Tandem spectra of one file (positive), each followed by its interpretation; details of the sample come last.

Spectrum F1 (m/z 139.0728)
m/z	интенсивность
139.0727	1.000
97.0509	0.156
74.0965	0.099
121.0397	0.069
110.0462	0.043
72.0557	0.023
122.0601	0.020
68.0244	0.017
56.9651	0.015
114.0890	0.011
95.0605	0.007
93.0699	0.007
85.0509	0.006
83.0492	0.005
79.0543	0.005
The ion is C4H7N6+. Possibly formed in the source. Eluted at 16 s.

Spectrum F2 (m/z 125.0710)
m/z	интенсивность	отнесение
125.0710	1.000	C6H9N2O+ (precursor)
70.0652	0.068	C4H8N+
97.0761	0.063	C5H9N2+
79.0179	0.060	C5H3O+
97.0285	0.058
79.0543	0.042
97.0651	0.036
82.0526	0.032
82.0652	0.030	C5H8N+
98.0601	0.027	C5H8NO+
108.0684	0.024	C6H8N2+•
107.0604	0.024	C6H7N2+
69.0336	0.024	C4H5O+
84.9597	0.021
96.0683	0.019
83.0492	0.016	C5H7O+
81.0700	0.015
55.0182	0.014	C3H3O+
108.0444	0.013	C6H6NO+
80.0495	0.013	C5H6N+
96.0444	0.013	C5H6NO+
56.0498	0.010	C3H6N+
107.0494	0.009
69.0700	0.008	C5H9+
95.0604	0.008	C5H7N2+
83.0604	0.008	C4H7N2+
55.0546	0.008	C4H7+
67.0543	0.006	C5H7+
Likely formula C6H8N2O ([M+H]+, ion C6H9N2O+). Eluted at 32 s.

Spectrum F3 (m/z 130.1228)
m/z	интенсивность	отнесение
130.1228	1.000	C7H16NO+ (precursor)
60.0447	0.490	C2H6NO+
71.0856	0.119	C5H11+
84.0445	0.110
103.0543	0.061
87.0041	0.036
91.0543	0.027
88.1121	0.022	C5H14N+
84.0808	0.022	C5H10N+
97.0076	0.013
69.0701	0.013
88.0758	0.012
113.9639	0.009
71.0492	0.008
74.0601	0.008
83.0855	0.008
53.0025	0.008
61.0481	0.007
55.0546	0.007
59.0494	0.007
74.0238	0.006
113.0234	0.006
113.0598	0.006
57.0702	0.006
85.0649	0.005
74.0964	0.005
Likely formula C7H15NO ([M+H]+, ion C7H16NO+). Eluted at 175 s.
Structure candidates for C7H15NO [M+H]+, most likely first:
N-(2-methylbutyl)acetamide, CCC(C)CNC(C)=O, p=0.11
N-pentylacetamide, CCCCCNC(C)=O, p=0.09
N-(3-Methylbutyl)acetamide, CC(=O)NCCC(C)C, p=0.07
none of these, p=0.73

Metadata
Acquired on: Q Exactive
Study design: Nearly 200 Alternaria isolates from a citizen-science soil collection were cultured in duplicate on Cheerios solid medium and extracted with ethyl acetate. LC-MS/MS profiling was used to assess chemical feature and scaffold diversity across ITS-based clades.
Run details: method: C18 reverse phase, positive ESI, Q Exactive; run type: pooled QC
Study: Chemical and Genetic Fungal Diversity
